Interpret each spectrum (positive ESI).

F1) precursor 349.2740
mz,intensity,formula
81.0700,3,C6H9+
95.0856,4,C7H11+
107.0855,3,C8H11+
109.0648,4,C7H9O+
109.1013,2,
119.0855,2,
121.1012,3,C9H13+
123.0804,24,C8H11O+
147.1169,2,
149.1326,2,
179.1431,60,C12H19O+
293.2111,17,C18H29O3+ (loss of C4H8)
331.2632,5,C22H35O2+ (loss of H2O)
349.2739,100,C22H37O3+ (precursor)
-> Composition C22H37O3+; not identified further. RT 10.7 min.

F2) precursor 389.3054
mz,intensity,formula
81.0701,7,C6H9+
93.0700,4,C7H9+
95.0856,7,C7H11+
107.0856,5,C8H11+
109.0648,7,C7H9O+
119.0856,4,C9H11+
121.1011,4,C9H13+
123.0805,22,C8H11O+
133.1013,4,C10H13+
135.0803,5,C9H11O+
177.1274,8,C12H17O+
179.1431,64,C12H19O+
205.1590,5,C14H21O+
389.3053,100,C25H41O3+ (precursor)
-> Composition C25H41O3+; not identified further. RT 11.3 min.

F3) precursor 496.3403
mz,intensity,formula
86.0966,16,C5H12N+
104.1071,79,C5H14NO+
124.9999,7,C2H6O4P+
184.0735,100,C5H15NO4P+
313.2737,3,
478.3295,10,C24H49NO6P+ (loss of H2O)
496.3403,23,C24H51NO7P+ (precursor)
-> [M+H]+ of LPC 16:0, C24H50NO7P (rule-based lipid annotation). RT 10.2 min.

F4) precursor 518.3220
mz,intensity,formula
86.0966,14,C5H12N+
95.0856,2,C7H11+
104.1071,100,C5H14NO+
146.9819,18,C2H5NaO4P+
313.2741,12,C19H37O3+
459.2488,72,C21H41NaO7P+ (loss of C3H9N)
-> C24H50NO7P, seen as [M+Na]+: LPC 16:0. Compound class: lysophosphatidylcholine. RT 10.2 min.

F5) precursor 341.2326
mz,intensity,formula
81.0701,7,C6H9+
111.0441,14,C6H7O2+
135.1168,5,C10H15+
137.0598,97,C8H9O2+
147.1168,6,C11H15+
149.0961,4,C10H13O+
161.0963,6,C11H13O+
175.1119,5,C12H15O+
203.1795,11,C15H23+
213.1639,4,C16H21+
231.1745,17,C16H23O+
249.1851,20,C16H25O2+ (loss of C3H8O3)
277.1801,100,C17H25O3+ (loss of C2H8O2)
295.1906,50,C17H27O4+ (loss of C2H6O)
-> Composition C19H33O5+; not identified further. RT 10.6 min.

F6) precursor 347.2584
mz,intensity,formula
81.0702,2,
95.0855,2,
97.0650,3,C6H9O+
109.0648,2,C7H9O+
119.0858,2,
121.1012,2,C9H13+
123.0807,3,C8H11O+
135.0805,28,C9H11O+
147.1168,2,C11H15+
149.0960,2,C10H13O+
177.1275,47,C12H17O+
191.1432,2,C13H19O+
291.1965,3,C18H27O3+ (loss of C4H8)
347.2580,100,C22H35O3+ (precursor)
-> Composition C22H35O3+; not identified further. RT 10.9 min.

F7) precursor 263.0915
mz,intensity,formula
149.0235,100,C8H5O3+
207.0292,21,C10H7O5+ (loss of C4H8)
263.0910,7,C14H15O5+ (precursor)
-> Composition C14H15O5+; not identified further. RT 10.5 min.

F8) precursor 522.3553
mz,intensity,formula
86.0965,22,C5H12N+
97.0650,17,C6H9O+
99.0442,11,C5H7O2+
101.0597,8,C5H9O2+
104.1070,100,C5H14NO+
114.0320,6,CH9NO3P+
118.0010,5,
121.1018,5,C9H13+
123.0805,14,C8H11O+
184.0735,98,C5H15NO4P+
288.8485,6,
382.6980,6,
504.3511,12,
522.3587,29,C26H53NO7P+ (precursor)
-> Level 3: LPC 18:1 | C26H52NO7P | [M+H]+. RT 10.4 min.

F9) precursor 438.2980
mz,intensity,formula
83.0857,3,C6H11+
84.0809,10,C5H10N+
155.0106,6,C3H8O5P+
266.2844,100,C18H36N+
284.2949,40,C18H38NO+
364.2616,6,C18H39NO4P+ (loss of C3H6O2)
420.2874,18,C21H43NO5P+ (loss of H2O)
438.2969,19,C21H45NO6P+ (precursor)
-> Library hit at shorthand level: LPE O-16:1 | C21H44NO6P | [M+H]+. The chain is known only by its carbons and double bonds. RT 10.3 min.

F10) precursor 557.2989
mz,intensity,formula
81.0702,13,C6H9+
83.0858,13,C6H11+
85.1014,16,C6H13+
95.0856,23,C7H11+
97.1014,8,C7H13+
109.1013,17,C8H13+
123.0415,11,
123.1168,10,C9H15+
137.1328,5,C10H17+
237.1100,6,
239.2369,26,C16H31O+
257.2476,6,C16H33O2+
313.2738,100,C19H37O3+
557.2938,6,C25H49O11S+ (precursor)
-> C25H49O11S+; most likely C25H48O11S as [M+H]+. No structure assigned. Likely class: Glycerolipids. RT 10.6 min.

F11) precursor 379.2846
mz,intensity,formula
81.0701,10,C6H9+
93.0699,9,C7H9+
101.0961,6,C6H13O+
107.0856,12,C8H11+
121.1012,6,C9H13+
135.0804,12,C9H11O+
147.1169,7,C11H15+
165.0910,7,C10H13O2+
165.1275,6,C11H17O+
177.1274,19,C12H17O+
181.1588,6,C12H21O+
209.1537,13,C13H21O2+
347.2583,100,C22H35O3+ (loss of CH4O)
379.2843,17,C23H39O4+ (precursor)
-> Composition C23H39O4+; not identified further. RT 10.9 min.

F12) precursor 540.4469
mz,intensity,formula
85.1014,14,C6H13+
89.0598,100,
95.0857,8,C7H11+
97.0646,11,C6H9O+
97.1013,10,C7H13+
109.1012,10,C8H13+
113.0596,7,C6H9O2+
133.0860,66,
177.1122,17,
256.2632,23,C16H34NO+
283.2627,8,C18H35O2+
284.2925,8,
311.2945,18,
523.4210,11,C28H59O8+ (loss of NH3)
-> Composition C28H62NO8+; not identified further. RT 11.3 min.

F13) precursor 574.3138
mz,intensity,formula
79.0545,9,C6H7+
81.0701,16,C6H9+
91.0543,10,C7H7+
93.0700,14,C7H9+
95.0856,13,C7H11+
105.0700,7,C8H9+
107.0856,8,C8H11+
109.1013,6,C8H13+
119.0856,8,C9H11+
121.1012,7,C9H13+
131.0856,5,C10H11+
133.1013,5,C10H13+
389.3054,100,C25H41O3+
513.2353,5,
-> Composition C28H49NO9P+; not identified further. Likely class: Glycerophospholipids. RT 10.3 min.

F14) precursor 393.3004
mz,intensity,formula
81.0701,18,C6H9+
87.0805,94,C5H11O+
91.0542,17,C7H7+
107.0855,16,C8H11+
109.1012,15,C8H13+
123.0804,22,C8H11O+
133.1012,53,C10H13+
135.0804,20,C9H11O+
151.1118,56,C10H15O+
177.1274,30,C12H17O+
183.1380,16,C11H19O2+
215.1643,21,C12H23O3+
307.2269,23,C19H31O3+ (loss of C5H10O)
361.2739,100,C23H37O3+ (loss of CH4O)
-> Composition C24H41O4+; not identified further. RT 11.4 min.

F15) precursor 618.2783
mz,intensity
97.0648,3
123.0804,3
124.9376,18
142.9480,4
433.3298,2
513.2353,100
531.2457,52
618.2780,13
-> No annotation. RT 10.4 min.

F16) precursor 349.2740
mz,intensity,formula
81.0700,3,C6H9+
93.0699,2,
95.0855,4,C7H11+
107.0855,3,
109.0648,5,C7H9O+
109.1011,2,
119.0855,2,
121.1011,3,
123.0803,21,C8H11O+
179.1429,82,C12H19O+
193.1586,2,
293.2110,13,C18H29O3+ (loss of C4H8)
331.2630,6,C22H35O2+ (loss of H2O)
349.2737,100,C22H37O3+ (precursor)
-> Composition C22H37O3+; not identified further. RT 11.2 min.

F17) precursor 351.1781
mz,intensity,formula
95.0856,10,C7H11+
109.1012,23,C8H13+
123.0416,17,
123.0802,5,C8H11O+
123.1171,10,C9H15+
151.1484,8,C11H19+
179.0678,9,C8H12NaO3+
193.0836,6,C9H14NaO3+
233.1151,7,C12H18NaO3+
235.0942,25,C11H16NaO4+
237.1098,9,C11H18NaO4+
291.1571,5,C15H24NaO4+ (loss of C2H4O2)
293.1362,84,C14H22NaO5+ (loss of C3H6O)
351.1781,100,C17H28NaO6+ (precursor)
-> C17H28NaO6+; most likely C17H28O6 as [M+Na]+. No structure assigned. RT 11.0 min.

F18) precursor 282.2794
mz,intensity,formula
81.0701,19,C6H9+
83.0857,33,C6H11+
95.0857,23,C7H11+
97.1013,30,C7H13+
100.0759,11,C5H10NO+
109.1014,12,C8H13+
111.1168,13,C8H15+
114.0915,13,C6H12NO+
121.1012,15,C9H13+
135.1170,15,C10H15+
149.1322,18,C11H17+
247.2422,28,C18H31+ (loss of H2O + NH3)
265.2527,27,C18H33O+ (loss of NH3)
282.2791,100,C18H36NO+ (precursor)
-> FA 18:1 amide, C18H35NO, [M+H]+ (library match). RT 11.2 min.

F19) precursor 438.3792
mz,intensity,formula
85.1014,16,C6H13+
89.0598,100,
97.0648,7,C6H9O+
97.1012,3,
99.0441,4,
107.0703,3,
123.0802,5,C8H11O+
133.0860,63,
151.0965,6,C6H15O4+
177.1122,12,
195.1225,4,
239.1489,31,C10H23O6+
271.2628,4,
421.3523,29,C23H49O6+ (loss of NH3)
-> C23H52NO6+; most likely C23H48O6 as [M+NH4]+. No structure assigned. RT 11.1 min.
Candidates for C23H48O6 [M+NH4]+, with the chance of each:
2-[2-[2-[2-(2-tridecoxyethoxy)ethoxy]ethoxy]ethoxy]ethanol, CCCCCCCCCCCCCOCCOCCOCCOCCOCCO (30%)
none of these (70%)

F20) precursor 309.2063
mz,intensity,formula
81.0701,7,C6H9+
111.0441,14,C6H7O2+
135.1168,5,C10H15+
137.0597,100,C8H9O2+
147.1167,5,C11H15+
149.0962,4,C10H13O+
161.0962,6,C11H13O+
175.1118,5,C12H15O+
203.1796,10,C15H23+
213.1639,4,
231.1746,15,C16H23O+ (loss of C2H6O3)
249.1850,14,C16H25O2+ (loss of C2H4O2)
277.1800,53,C17H25O3+ (loss of CH4O)
295.1906,26,C17H27O4+ (loss of CH2)
-> Composition C18H29O4+; not identified further. RT 10.6 min.

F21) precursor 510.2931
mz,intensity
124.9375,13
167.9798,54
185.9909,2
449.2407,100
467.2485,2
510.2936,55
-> Not annotated. RT 10.9 min.

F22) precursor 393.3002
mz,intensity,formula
81.0701,20,C6H9+
87.0806,100,C5H11O+
91.0543,28,C7H7+
107.0856,16,C8H11+
109.1012,23,C8H13+
123.0805,23,C8H11O+
123.1168,18,C9H15+
133.1012,90,C10H13+
151.1119,99,C10H15O+
177.1275,13,C12H17O+
183.1381,29,C11H19O2+
215.1644,33,C12H23O3+
307.2270,25,C19H31O3+ (loss of C5H10O)
361.2740,31,C23H37O3+ (loss of CH4O)
-> Composition C24H41O4+; not identified further. RT 10.9 min.

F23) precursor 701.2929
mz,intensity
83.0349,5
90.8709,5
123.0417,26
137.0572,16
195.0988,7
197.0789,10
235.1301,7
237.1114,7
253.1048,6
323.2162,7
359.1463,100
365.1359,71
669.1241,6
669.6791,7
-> No confident match or formula. RT 10.5 min.

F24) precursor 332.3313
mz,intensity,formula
81.0701,2,C6H9+
85.1013,2,C6H13+
86.1044,1,
91.0543,43,C7H7+
95.0856,4,C7H11+
96.0887,2,
97.1011,1,
109.1013,2,C8H13+
110.1044,1,
123.1170,1,
240.2421,1,
240.2685,26,C16H34N+ (loss of C7H8)
314.2772,7,
332.3314,100,C23H42N+ (precursor)
-> [M]+ of C23H42N: Benzyl-dimethyl-tetradecylammonium, CCCCCCCCCCCCCC[N+](C)(C)Cc1ccccc1, or an isomer much like it. RT 10.5 min.
Candidates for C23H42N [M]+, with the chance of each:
Benzyl-dimethyl-tetradecylammonium, CCCCCCCCCCCCCC[N+](C)(C)Cc1ccccc1 (91%)
none of these (9%)

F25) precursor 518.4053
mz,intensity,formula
86.0966,3,
104.1071,93,C5H14NO+
132.1020,18,C6H14NO2+
518.4058,100,C28H56NO7+ (precursor)
-> Composition C28H56NO7+; not identified further. RT 10.9 min.

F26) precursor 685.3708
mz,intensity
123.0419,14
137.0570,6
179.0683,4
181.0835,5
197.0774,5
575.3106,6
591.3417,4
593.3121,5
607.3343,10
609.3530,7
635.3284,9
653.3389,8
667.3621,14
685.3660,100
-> Unknown. RT 10.6 min.

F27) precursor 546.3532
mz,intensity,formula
86.0966,17,C5H12N+
95.0857,4,C7H11+
97.0648,5,
99.0442,3,
104.1071,100,C5H14NO+
109.1012,4,C8H13+
113.0597,3,
123.0418,3,
123.0803,4,
123.1166,3,
146.9818,22,C2H5NaO4P+
341.3053,12,C21H41O3+
487.2801,66,C23H45NaO7P+ (loss of C3H9N)
546.3503,19,C26H54NNaO7P+ (precursor)
-> C26H54NO7P, seen as [M+Na]+: LPC 18:0. RT 10.8 min.

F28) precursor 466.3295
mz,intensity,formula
84.0810,8,C5H10N+
98.9843,2,
155.0105,7,C3H8O5P+
294.3158,100,C20H40N+
312.3263,45,C20H42NO+
392.2928,6,C20H43NO4P+ (loss of C3H6O2)
448.3189,20,C23H47NO5P+ (loss of H2O)
466.3296,25,C23H49NO6P+ (precursor)
-> C23H49NO6P+; most likely C23H48NO6P as [M+H]+. No structure assigned. Likely class: Glycerophospholipids. RT 10.8 min.

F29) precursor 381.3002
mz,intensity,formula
81.0701,10,C6H9+
95.0856,11,C7H11+
99.0805,13,C6H11O+
107.0856,8,C8H11+
123.0805,15,C8H11O+
133.1012,9,C10H13+
179.1431,40,C12H19O+
251.2007,19,C16H27O2+
293.2113,17,C18H29O3+ (loss of C5H12O)
303.2684,23,C21H35O+ (loss of C2H6O3)
321.2791,9,C21H37O2+ (loss of C2H4O2)
331.2633,67,C22H35O2+ (loss of CH6O2)
349.2739,100,C22H37O3+ (loss of CH4O)
363.2896,51,C23H39O3+ (loss of H2O)
-> Composition C23H41O4+; not identified further. RT 10.9 min.

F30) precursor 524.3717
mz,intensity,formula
86.0966,17,C5H12N+
104.1071,80,C5H14NO+
124.9999,7,C2H6O4P+
184.0735,100,C5H15NO4P+
341.3047,2,
506.3608,8,C26H53NO6P+ (loss of H2O)
524.3714,23,C26H55NO7P+ (precursor)
-> LPC 18:0, C26H54NO7P, [M+H]+; lysophosphatidylcholine by its class-specific fragments. RT 10.8 min.

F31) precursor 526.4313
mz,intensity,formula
83.0858,8,C6H11+
85.1014,21,C6H13+
89.0598,100,
95.0857,7,C7H11+
97.0646,7,C6H9O+
97.1013,7,C7H13+
99.0440,6,C5H7O2+
109.1014,12,C8H13+
113.0599,7,C6H9O2+
123.0801,8,C8H11O+
133.0860,71,
177.1126,19,
327.2009,12,C14H31O8+
509.4049,18,C27H57O8+ (loss of NH3)
-> C27H60NO8+; most likely C27H56O8 as [M+NH4]+. No structure assigned. Likely class: Organooxygen compounds. RT 11.1 min.
Candidates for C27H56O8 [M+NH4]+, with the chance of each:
CCCCCCCCCCCCCOCCOCCOCCOCCOCCOCCOCCO (19%)
CCCCCCCCCCCC(C)OCCOCCOCCOCCOCCOCCOCCO (in silico) (10%)
none of these (71%)

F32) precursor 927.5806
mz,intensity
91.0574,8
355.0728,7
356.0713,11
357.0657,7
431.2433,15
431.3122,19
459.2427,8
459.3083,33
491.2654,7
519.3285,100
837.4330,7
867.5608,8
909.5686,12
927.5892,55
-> Unassigned. RT 11.2 min.

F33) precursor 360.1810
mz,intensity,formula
105.0335,43,C7H5O+
163.0753,100,C10H11O2+
304.0871,2,
-> Composition C20H26NO5+; not identified further. RT 10.5 min.

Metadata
Source given for the study: Coral
Mass spectrometer: Q Exactive
Study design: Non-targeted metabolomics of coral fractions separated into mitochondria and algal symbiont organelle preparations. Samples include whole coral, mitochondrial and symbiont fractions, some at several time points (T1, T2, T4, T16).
Material: whole coral
Study: Coral Organelles
